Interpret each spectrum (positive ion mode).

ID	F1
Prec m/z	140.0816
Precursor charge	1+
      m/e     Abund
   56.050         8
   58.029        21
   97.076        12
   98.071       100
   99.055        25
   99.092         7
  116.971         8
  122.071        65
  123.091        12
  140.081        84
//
C6H10N3O+; most likely C6H9N3O as [M+H]+. No structure assigned. Confidence 0.85. RT 701 s.
Peak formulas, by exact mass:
- 56.050 C3H6N+
- 58.029 C2H4NO+
- 97.076 C5H9N2+
- 98.071 C4H8N3+
- 99.055 C4H7N2O+
- 122.071 C6H8N3+
- 140.081 precursor

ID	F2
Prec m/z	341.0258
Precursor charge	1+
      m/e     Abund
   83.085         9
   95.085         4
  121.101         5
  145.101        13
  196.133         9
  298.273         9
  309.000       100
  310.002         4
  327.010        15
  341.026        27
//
C15H10NaO8+; most likely C15H10O8 as [M+Na]+. No structure assigned. Confidence 0.93. RT 702 s.
Peak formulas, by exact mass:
- 327.010 C14H8NaO8+
- 341.026 precursor
Structure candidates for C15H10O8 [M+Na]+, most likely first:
- 4-O-Carbomethoxylamellicolic anhydride, COC(=O)c1c(O)c2c3c(c(O)cc(O)c3c1C)C(=O)OC2=O: 0.11
- Lateropyrone, COC(=O)c1oc(=O)c2c(O)c3c(=O)cc(C)oc3cc2c1O: 0.10
- something else: 0.79

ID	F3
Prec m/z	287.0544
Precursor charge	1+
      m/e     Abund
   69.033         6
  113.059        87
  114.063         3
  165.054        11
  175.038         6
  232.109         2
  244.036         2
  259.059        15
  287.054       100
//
Formula only (level 4): ion C15H11O6+; adduct uncertain. RT 703 s.
Peak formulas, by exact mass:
- 69.033 C4H5O+
- 175.038 C10H7O3+
- 259.059 C14H11O5+
- 287.054 precursor

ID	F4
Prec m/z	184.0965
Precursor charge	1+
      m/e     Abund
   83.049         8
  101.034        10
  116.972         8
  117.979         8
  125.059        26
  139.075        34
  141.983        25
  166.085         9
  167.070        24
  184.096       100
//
The ion is C9H14NO3+. Confidence 0.99. RT 701 s.
Peak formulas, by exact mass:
- 83.049 C5H7O+
- 125.059 C7H9O2+
- 139.075 C8H11O2+
- 166.085 C9H12NO2+
- 167.070 C9H11O3+
- 184.096 precursor
Structure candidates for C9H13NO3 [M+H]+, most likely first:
- 3-Aipta, CC(=O)C1=C(O)C(C(C)C)NC1=O: 0.10
- something else: 0.90

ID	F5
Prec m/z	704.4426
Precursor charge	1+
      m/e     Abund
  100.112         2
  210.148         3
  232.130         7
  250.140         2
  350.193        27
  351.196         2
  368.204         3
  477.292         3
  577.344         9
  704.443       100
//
Level 2: Enniatin A | C36H63N3O9 | [M+Na]+ | CCC(C)C1C(=O)OC(C(C)C)C(=O)N(C)C(C(C)CC)C(=O)OC(C(C)C)C(=O)N(C)C(C(C)CC)C(=O)OC(C(C)C)C(=O)N1C Stereochemistry is not determined. RT 702 s.
Peak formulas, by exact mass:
- 100.112 C6H14N+
- 210.148 C12H20NO2+
- 232.130 C12H19NNaO2+
- 368.204 C17H31NNaO6+
- 477.292 C24H42N2NaO6+
- 577.344 C29H50N2NaO8+
- 704.443 precursor

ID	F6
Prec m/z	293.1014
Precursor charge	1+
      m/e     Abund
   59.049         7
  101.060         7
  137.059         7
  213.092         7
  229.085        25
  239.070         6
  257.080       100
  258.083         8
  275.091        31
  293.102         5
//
Formula C15H16O6, ion [M+H]+. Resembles Altenuene (COc1cc(O)c2c(c1)C1=CC(O)C(O)CC1(C)OC2=O) but not peak for peak; possibly an isomer. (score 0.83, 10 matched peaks). RT 699 s.
Peak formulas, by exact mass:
- 229.085 C14H13O3+
- 239.070 C15H11O3+
- 257.080 C15H13O4+
- 275.091 C15H15O5+
- 293.102 precursor

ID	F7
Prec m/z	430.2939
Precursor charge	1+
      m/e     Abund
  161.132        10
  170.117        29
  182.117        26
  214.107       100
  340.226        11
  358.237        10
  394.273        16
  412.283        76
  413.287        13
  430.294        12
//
C26H39NO4, [M+H]+, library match (level 2). SMILES CCC(C)c1c(O)c(C(=O)C2C3C(C)CC(C)CC3C=CC2C2(C)OC2C)c(O)n1C. RT 700 s.
Peak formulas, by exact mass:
- 161.132 C12H17+
- 170.117 C9H16NO2+
- 182.117 C10H16NO2+
- 214.107 C10H16NO4+
- 340.226 C22H30NO2+
- 358.237 C22H32NO3+
- 394.273 C26H36NO2+
- 412.283 C26H38NO3+
- 430.294 precursor

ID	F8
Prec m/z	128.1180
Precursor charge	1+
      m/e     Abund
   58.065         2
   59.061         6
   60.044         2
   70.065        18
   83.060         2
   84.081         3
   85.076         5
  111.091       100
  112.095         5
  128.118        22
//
The ion is C6H14N3+. Confidence 1.00. RT 698 s.
Peak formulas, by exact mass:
- 59.061 C2H7N2+
- 70.065 C4H8N+
- 85.076 C4H9N2+
- 111.091 C6H11N2+
- 128.118 precursor
Structure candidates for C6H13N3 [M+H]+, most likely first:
- (2-methyl-1,4,5,6-tetrahydropyrimidin-6-yl)methanamine, CC1=NCCC(CN)N1: 0.12
- 3-(3-aminopropylamino)propanenitrile, N#CCCNCCCN: 0.06
- something else: 0.82

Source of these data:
Species: Alternaria
Instrument: Q Exactive
Study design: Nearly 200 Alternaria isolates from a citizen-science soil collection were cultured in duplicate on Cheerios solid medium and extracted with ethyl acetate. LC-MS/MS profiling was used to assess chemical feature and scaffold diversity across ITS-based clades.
Time: 3 weeks
Method: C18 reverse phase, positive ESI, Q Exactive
Extract: ethyl acetate
Material: fungal culture extract
Project: Chemical and Genetic Fungal Diversity
Tags: LCMS, ALTERNARIA
Accession: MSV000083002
